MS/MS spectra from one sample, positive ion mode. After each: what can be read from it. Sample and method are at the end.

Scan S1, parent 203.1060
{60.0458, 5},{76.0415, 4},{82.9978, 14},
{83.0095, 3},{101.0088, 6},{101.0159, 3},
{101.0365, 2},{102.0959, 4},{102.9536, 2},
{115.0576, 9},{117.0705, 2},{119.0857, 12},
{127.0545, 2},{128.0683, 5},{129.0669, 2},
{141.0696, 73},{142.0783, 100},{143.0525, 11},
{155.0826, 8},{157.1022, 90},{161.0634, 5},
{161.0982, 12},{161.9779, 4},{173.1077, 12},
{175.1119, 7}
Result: The ion is C13H15O2+. Eluted at 1.5 min.
Peaks: 119.0857: C9H11+; 141.0696: C11H9+; 142.0783: C11H10+•; 157.1022: C12H13+; 175.1119: C12H15O+

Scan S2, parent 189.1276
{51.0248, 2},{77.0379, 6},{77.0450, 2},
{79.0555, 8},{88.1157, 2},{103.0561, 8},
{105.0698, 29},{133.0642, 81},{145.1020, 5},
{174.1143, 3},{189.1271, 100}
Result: The ion is C13H17O+. Eluted at 1.5 min.
Peaks: 77.0379: C6H5+; 105.0698: C8H9+; 133.0642: C9H9O+; 145.1020: C11H13+; 189.1271: C13H17O+ (precursor)
Ranked candidates for C13H16O [M+H]+: 1-(4-ethylphenyl)-3-methylbut-2-en-1-one, CCc1ccc(C(=O)C=C(C)C)cc1 0.12; not listed 0.88

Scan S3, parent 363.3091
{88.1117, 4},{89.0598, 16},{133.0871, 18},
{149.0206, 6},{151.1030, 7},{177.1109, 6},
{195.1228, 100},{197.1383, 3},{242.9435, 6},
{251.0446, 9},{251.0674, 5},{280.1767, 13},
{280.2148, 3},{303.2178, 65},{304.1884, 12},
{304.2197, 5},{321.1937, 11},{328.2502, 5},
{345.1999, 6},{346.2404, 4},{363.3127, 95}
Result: C20H43O5+; most likely C20H42O5 as [M+H]+. No structure assigned. Class: Organooxygen compounds. Eluted at 1.8 min.
Peaks: 195.1228: C8H19O5+; 363.3127: C20H43O5+ (precursor)
Ranked candidates for C20H42O5 [M+H]+: 3,6,9,12-Tetraoxatetracosan-1-ol, CCCCCCCCCCCCOCCOCCOCCOCCO 0.48; not listed 0.52

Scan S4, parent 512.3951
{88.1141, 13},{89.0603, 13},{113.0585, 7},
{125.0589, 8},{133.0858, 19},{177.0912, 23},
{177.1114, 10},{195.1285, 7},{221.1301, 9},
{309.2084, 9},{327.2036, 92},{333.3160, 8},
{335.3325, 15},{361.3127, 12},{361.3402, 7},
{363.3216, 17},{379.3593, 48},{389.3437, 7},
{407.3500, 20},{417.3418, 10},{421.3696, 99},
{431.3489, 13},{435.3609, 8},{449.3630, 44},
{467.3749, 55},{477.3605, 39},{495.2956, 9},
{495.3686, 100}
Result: Tentative composition C29H54NO6+. Eluted at 3.8 min.
Peaks: 125.0589: C7H9O2+; 177.0912: C11H13O2+; 309.2084: C18H29O4+; 327.2036: C17H29NO5+•; 333.3160: C23H41O+; 335.3325: C23H43O+; 361.3127: C24H41O2+; 379.3593: C25H47O2+; 389.3437: C26H45O2+; 407.3500: C26H47O3+; 421.3696: C27H49O3+; 449.3630: C28H49O4+; 467.3749: C28H51O5+; 477.3605: C29H49O5+; 495.3686: C29H51O6+

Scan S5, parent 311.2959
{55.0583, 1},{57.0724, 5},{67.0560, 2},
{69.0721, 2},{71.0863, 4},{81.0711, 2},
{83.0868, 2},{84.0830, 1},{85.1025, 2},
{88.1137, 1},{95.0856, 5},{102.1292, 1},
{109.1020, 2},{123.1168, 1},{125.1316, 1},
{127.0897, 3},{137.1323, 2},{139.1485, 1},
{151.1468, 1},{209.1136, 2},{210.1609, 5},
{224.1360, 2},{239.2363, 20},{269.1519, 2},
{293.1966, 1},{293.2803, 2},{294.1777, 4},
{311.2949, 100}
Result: The ion is C20H39O2+. Eluted at 3.9 min.
Peaks: 71.0863: C5H11+; 95.0856: C7H11+; 109.1020: C8H13+; 123.1168: C9H15+; 125.1316: C9H17+; 137.1323: C10H17+; 139.1485: C10H19+; 239.2363: C16H31O+; 311.2949: C20H39O2+ (precursor)
Ranked candidates for C20H40O3 [M+H-H2O]+: 3-hydroxybutyl hexadecanoate, CCCCCCCCCCCCCCCC(=O)OCCC(C)O 0.07; 2-hydroxybutyl hexadecanoate, CCCCCCCCCCCCCCCC(=O)OCC(O)CC 0.05; not listed 0.88

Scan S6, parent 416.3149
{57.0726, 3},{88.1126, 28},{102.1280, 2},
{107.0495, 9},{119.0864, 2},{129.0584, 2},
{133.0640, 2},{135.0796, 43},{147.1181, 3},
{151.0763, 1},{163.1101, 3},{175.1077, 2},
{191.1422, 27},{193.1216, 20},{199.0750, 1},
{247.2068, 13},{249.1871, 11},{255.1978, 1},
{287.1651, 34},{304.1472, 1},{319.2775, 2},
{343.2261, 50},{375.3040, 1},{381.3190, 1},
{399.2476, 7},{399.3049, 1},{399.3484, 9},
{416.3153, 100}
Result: The ion is C26H42NO3+. Class: Benzene and substituted derivatives. Eluted at 4.3 min.
Peaks: 107.0495: C7H7O+; 135.0796: C9H11O+; 191.1422: C13H19O+; 193.1216: C12H17O2+; 247.2068: C17H27O+; 287.1651: C18H23O3+; 343.2261: C22H31O3+; 416.3153: C26H42NO3+ (precursor)

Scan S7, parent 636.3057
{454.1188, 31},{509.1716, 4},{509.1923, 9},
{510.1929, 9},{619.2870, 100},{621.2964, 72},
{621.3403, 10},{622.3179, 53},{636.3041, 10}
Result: No annotation. Eluted at 4.7 min.

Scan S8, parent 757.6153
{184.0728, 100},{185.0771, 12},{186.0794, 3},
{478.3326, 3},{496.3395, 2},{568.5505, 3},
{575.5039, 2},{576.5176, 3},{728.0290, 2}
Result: C43H86N2O6P+; most likely C43H85N2O6P as [M+H]+. No structure assigned. Class: Sphingolipids. Eluted at 6.1 min.
Peaks: 184.0728: C5H15NO4P+

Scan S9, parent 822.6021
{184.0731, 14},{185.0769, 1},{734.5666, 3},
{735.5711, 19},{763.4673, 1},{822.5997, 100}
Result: The ion is C47H85NO8P+. Class: Glycerophospholipids. Eluted at 6.4 min.
Peaks: 184.0731: C5H15NO4P+; 735.5711: C44H80O6P+; 822.5997: C47H85NO8P+ (precursor)

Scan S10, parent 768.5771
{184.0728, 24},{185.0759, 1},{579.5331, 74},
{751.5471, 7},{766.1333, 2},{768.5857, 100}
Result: Formula only (level 4): ion C40H83NO10P+; adduct uncertain. Eluted at 6.5 min.
Peaks: 184.0728: C5H15NO4P+; 579.5331: C37H71O4+; 751.5471: C40H80O10P+

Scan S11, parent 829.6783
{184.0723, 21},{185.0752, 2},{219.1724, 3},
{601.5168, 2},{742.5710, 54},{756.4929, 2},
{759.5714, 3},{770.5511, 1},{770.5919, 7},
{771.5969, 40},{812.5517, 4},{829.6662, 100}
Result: Not annotated. Eluted at 6.5 min.

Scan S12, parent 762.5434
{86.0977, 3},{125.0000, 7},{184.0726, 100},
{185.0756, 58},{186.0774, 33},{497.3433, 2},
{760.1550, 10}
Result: [M+H]+ of PC O-36:7, C44H76NO7P (rule-based lipid annotation). Eluted at 6.6 min.
Peaks: 125.0000: C2H6O4P+; 184.0726: C5H15NO4P+

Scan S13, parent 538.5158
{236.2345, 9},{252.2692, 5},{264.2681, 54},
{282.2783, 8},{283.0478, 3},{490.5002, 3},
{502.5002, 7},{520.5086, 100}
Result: [M+H]+ of Cer 18:1;O2/16:0, C34H67NO3; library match, given at the level the spectrum supports. Double-bond positions are not determined. Belongs to ceramide. Eluted at 6.8 min.
Peaks: 252.2692: C17H34N+; 264.2681: C18H34N+; 282.2783: C18H36NO+; 490.5002: C33H64NO+; 502.5002: C34H64NO+; 520.5086: C34H66NO2+

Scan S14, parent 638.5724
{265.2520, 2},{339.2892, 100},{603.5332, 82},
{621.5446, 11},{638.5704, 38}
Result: C39H76NO5+; most likely C39H72O5 as [M+NH4]+. No structure assigned. Class: Glycerolipids. Eluted at 8.0 min.
Peaks: 339.2892: C21H39O3+; 603.5332: C39H71O4+; 621.5446: C39H73O5+; 638.5704: C39H76NO5+ (precursor)

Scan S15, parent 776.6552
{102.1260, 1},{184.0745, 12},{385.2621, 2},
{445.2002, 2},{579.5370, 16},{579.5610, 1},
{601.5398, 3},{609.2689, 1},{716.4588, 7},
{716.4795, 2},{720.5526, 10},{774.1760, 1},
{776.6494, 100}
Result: Level 3: PC O-36:0 | C44H90NO7P | [M+H]+. Eluted at 8.0 min.
Peaks: 579.5370: C37H71O4+; 776.6494: C44H91NO7P+ (precursor)

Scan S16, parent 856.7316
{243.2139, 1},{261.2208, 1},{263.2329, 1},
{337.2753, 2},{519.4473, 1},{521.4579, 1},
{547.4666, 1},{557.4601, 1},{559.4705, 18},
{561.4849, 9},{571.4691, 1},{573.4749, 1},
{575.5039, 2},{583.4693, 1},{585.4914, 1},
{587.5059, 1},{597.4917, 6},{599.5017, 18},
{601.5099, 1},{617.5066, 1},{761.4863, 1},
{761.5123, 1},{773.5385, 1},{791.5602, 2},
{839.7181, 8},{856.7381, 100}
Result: Tentative composition C54H98NO6+. Eluted at 9.9 min.
Peaks: 261.2208: C18H29O+; 337.2753: C21H37O3+; 557.4601: C36H61O4+; 559.4705: C36H63O4+; 561.4849: C36H65O4+; 571.4691: C37H63O4+; 575.5039: C37H67O4+; 583.4693: C38H63O4+; 585.4914: C38H65O4+; 597.4917: C39H65O4+; 599.5017: C39H67O4+; 839.7181: C54H95O6+; 856.7381: C54H98NO6+ (precursor)

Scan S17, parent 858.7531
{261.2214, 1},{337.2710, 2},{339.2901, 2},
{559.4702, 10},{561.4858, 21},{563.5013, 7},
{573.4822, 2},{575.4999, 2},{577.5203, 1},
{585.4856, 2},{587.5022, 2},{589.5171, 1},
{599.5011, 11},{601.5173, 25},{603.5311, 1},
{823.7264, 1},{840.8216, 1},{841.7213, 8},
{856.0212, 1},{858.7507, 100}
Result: The ion is C54H100NO6+. Class: Glycerolipids. Eluted at 10.1 min.
Peaks: 339.2901: C21H39O3+; 559.4702: C36H63O4+; 561.4858: C36H65O4+; 563.5013: C36H67O4+; 575.4999: C37H67O4+; 577.5203: C37H69O4+; 585.4856: C38H65O4+; 587.5022: C38H67O4+; 599.5011: C39H67O4+; 601.5173: C39H69O4+; 858.7507: C54H100NO6+ (precursor)

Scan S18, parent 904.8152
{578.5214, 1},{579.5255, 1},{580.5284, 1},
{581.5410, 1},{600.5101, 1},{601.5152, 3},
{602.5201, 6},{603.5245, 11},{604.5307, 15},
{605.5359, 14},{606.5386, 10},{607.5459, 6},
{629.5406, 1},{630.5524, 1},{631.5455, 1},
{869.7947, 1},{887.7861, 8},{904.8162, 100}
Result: Precursor ion composition C60H106NO4+; no structure assigned. Eluted at 10.4 min.
Peaks: 580.5284: C36H70NO4+; 601.5152: C39H69O4+; 603.5245: C38H69NO4+•; 604.5307: C38H70NO4+; 605.5359: C38H71NO4+•; 606.5386: C42H70O2+•; 607.5459: C42H71O2+; 631.5455: C44H71O2+; 887.7861: C60H103O4+; 904.8162: C60H106NO4+ (precursor)

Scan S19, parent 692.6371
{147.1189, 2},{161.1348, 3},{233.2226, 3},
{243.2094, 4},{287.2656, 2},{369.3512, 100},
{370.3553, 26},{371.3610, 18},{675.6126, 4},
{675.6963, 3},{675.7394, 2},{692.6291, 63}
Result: cholesteryl ester; CE 20:3; C47H78O2; [M+NH4]+. The chain is known only by its carbons and double bonds. Eluted at 11.0 min.
Peaks: 243.2094: C18H27+; 369.3512: C27H45+; 692.6291: C47H82NO2+ (precursor)

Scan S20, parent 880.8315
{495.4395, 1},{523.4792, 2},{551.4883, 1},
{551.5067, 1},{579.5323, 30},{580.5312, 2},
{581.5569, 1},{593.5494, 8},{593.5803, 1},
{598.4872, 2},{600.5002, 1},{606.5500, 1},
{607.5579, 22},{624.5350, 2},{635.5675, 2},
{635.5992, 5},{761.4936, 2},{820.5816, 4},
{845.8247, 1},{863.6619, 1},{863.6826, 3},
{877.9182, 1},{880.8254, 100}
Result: Precursor ion composition C55H110NO6+; no structure assigned. Eluted at 11.0 min.
Peaks: 495.4395: C31H59O4+; 579.5323: C37H71O4+; 580.5312: C36H70NO4+; 593.5494: C38H73O4+; 635.5992: C41H79O4+; 880.8254: C55H110NO6+ (precursor)

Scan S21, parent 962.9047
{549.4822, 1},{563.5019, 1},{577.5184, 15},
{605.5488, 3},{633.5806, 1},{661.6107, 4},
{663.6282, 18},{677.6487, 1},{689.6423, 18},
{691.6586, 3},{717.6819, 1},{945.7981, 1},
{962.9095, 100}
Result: Tentative composition C61H120NO6+. Eluted at 11.5 min.
Peaks: 577.5184: C37H69O4+; 605.5488: C39H73O4+; 661.6107: C43H81O4+; 663.6282: C43H83O4+; 677.6487: C44H85O4+; 689.6423: C45H85O4+; 691.6586: C45H87O4+; 962.9095: C61H120NO6+ (precursor)

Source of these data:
Sample origin: Homo sapiens
This injection: treatment: rest; clinical group: healthy control; method: reversed-phase LC-MS, positive mode, QTOF; material: plasma
Study: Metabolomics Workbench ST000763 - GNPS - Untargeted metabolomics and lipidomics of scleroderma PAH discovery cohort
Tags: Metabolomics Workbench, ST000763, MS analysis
